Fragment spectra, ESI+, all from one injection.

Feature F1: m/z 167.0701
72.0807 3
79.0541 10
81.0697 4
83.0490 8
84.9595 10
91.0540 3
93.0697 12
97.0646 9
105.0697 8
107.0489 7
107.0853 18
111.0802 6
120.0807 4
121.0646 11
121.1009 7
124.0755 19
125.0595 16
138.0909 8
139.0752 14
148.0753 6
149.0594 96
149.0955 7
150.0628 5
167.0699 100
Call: The ion is C9H11O3+. Estimated probability 1.00. Elutes at 3.3 min.
Annotated peaks: 167.0699 precursor | 149.0594 C9H9O2+ loss of H2O | 139.0752 C8H11O2+ loss of CO | 125.0595 C7H9O2+ loss of C2H2O | 121.0646 C8H9O+ loss of CH2O2 | 111.0802 C7H11O+ loss of C2O2 | 107.0489 C7H7O+ loss of C2H4O2 | 105.0697 C8H9+ loss of CH2O3 | 97.0646 C6H9O+ loss of C3H2O2 | 93.0697 C7H9+ loss of C2H2O3 | 83.0490 C5H7O+ loss of C4H4O2 | 79.0541 C6H7+ loss of C3H4O3

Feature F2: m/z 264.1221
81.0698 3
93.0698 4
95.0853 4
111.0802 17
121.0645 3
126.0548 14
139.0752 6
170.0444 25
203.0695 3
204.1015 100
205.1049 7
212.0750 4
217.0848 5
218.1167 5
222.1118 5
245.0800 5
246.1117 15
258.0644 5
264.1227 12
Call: The ion is C14H18NO4+. Estimated probability 1.00. Elutes at 3.3 min.
Annotated peaks: 264.1227 precursor | 246.1117 C14H16NO3+ loss of H2O | 222.1118 C12H16NO3+ loss of C2H2O | 218.1167 C13H16NO2+ loss of CH2O2 | 217.0848 C13H13O3+ loss of CH5NO | 204.1015 C12H14NO2+ loss of C2H4O2 | 170.0444 C7H8NO4+ loss of C7H10 | 139.0752 C8H11O2+ loss of C6H7NO2 | 126.0548 C6H8NO2+ loss of C8H10O2 | 111.0802 C7H11O+ loss of C7H7NO3 | 95.0853 C7H11+ loss of C7H7NO4 | 93.0698 C7H9+ loss of C7H9NO4

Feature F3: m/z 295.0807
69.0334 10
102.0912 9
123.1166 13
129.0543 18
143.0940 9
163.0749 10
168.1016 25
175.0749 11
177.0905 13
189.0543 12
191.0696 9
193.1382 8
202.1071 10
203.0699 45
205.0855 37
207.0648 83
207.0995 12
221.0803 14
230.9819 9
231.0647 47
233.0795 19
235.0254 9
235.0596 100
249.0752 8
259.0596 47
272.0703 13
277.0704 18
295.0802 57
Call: The ion is C14H15O7+. Estimated probability 0.99. Elutes at 3.3 min.
Annotated peaks: 295.0802 precursor | 277.0704 C14H13O6+ loss of H2O | 259.0596 C14H11O5+ loss of 2 H2O | 249.0752 C13H13O5+ loss of CH2O2 | 235.0596 C12H11O5+ loss of C2H4O2 | 233.0795 C13H13O4+ loss of CH2O3 | 231.0647 C13H11O4+ loss of CH2O2 + H2O | 221.0803 C12H13O4+ loss of C2H2O3 | 207.0648 C11H11O4+ loss of C3H4O3 | 205.0855 C12H13O3+ loss of C2H2O4 | 203.0699 C12H11O3+ loss of C2H4O4 | 191.0696 C11H11O3+ loss of C3H4O4 | 189.0543 C11H9O3+ loss of C3H6O4 | 177.0905 C11H13O2+ loss of C3H2O5 | 175.0749 C11H11O2+ loss of C3H4O5 | 163.0749 C10H11O2+ loss of C4H4O5 | 129.0543 C6H9O3+ loss of C8H6O4 | 69.0334 C4H5O+

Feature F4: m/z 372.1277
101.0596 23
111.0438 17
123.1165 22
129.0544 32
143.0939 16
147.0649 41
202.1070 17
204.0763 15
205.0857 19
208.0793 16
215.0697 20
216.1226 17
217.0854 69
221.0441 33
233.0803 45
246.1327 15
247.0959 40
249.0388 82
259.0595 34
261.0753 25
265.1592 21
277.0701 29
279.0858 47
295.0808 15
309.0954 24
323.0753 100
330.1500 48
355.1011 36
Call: The ion is C16H22NO9+. Estimated probability 0.99. Elutes at 3.3 min.
Annotated peaks: 355.1011 C16H19O9+ loss of NH3 | 323.0753 C15H15O8+ loss of CH7NO | 309.0954 C15H17O7+ loss of CH5NO2 | 295.0808 C14H15O7+ loss of C2H7NO2 | 279.0858 C14H15O6+ loss of C2H7NO3 | 277.0701 C14H13O6+ loss of C2H9NO3 | 261.0753 C14H13O5+ loss of C2H9NO4 | 259.0595 C14H11O5+ loss of C2H11NO4 | 247.0959 C14H15O4+ loss of C2H7NO5 | 233.0803 C13H13O4+ loss of C3H9NO5 | 221.0441 C11H9O5+ loss of C5H13NO4 | 217.0854 C13H13O3+ loss of C3H9NO6 | 216.1226 C10H18NO4+ loss of C6H4O5 | 215.0697 C13H11O3+ loss of C3H11NO6 | 205.0857 C12H13O3+ loss of C4H9NO6 | 202.1070 C9H16NO4+ loss of C7H6O5 | 147.0649 C6H11O4+ | 129.0544 C6H9O3+ | 123.1165 C9H15+ | 111.0438 C6H7O2+ | 101.0596 C5H9O2+

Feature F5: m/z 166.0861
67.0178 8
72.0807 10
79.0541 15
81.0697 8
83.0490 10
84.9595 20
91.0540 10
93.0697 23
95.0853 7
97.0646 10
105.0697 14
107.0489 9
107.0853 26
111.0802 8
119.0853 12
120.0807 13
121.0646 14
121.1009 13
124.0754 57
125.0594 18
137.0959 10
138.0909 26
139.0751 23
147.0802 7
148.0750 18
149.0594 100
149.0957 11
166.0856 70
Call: The ion is C9H12NO2+. Estimated probability 0.98. Elutes at 3.3 min.
Annotated peaks: 166.0856 precursor | 149.0594 C9H9O2+ loss of NH3 | 148.0750 C9H10NO+ loss of H2O | 139.0751 C8H11O2+ loss of HCN | 138.0909 C8H12NO+ loss of CO | 125.0594 C7H9O2+ loss of C2H3N | 124.0754 C7H10NO+ loss of C2H2O | 121.0646 C8H9O+ loss of CH3NO | 120.0807 C8H10N+ loss of CH2O2 | 111.0802 C7H11O+ loss of C2HNO | 107.0853 C8H11+ loss of CHNO2 | 107.0489 C7H7O+ loss of C2H5NO | 105.0697 C8H9+ loss of CH3NO2 | 97.0646 C6H9O+ loss of C3H3NO | 95.0853 C7H11+ loss of C2HNO2 | 93.0697 C7H9+ loss of C2H3NO2 | 91.0540 C7H7+ loss of C2H5NO2 | 83.0490 C5H7O+ loss of C4H5NO | 81.0697 C6H9+ loss of C3H3NO2 | 79.0541 C6H7+ loss of C3H5NO2 | 67.0178 C4H3O+ loss of C5H9NO

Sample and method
Species: Alternaria
MS platform: Q Exactive
Extract: ethyl acetate
Material: fungal culture extract
Time: 3 weeks
Method: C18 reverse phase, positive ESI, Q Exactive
Title: Chemical and Genetic Fungal Diversity
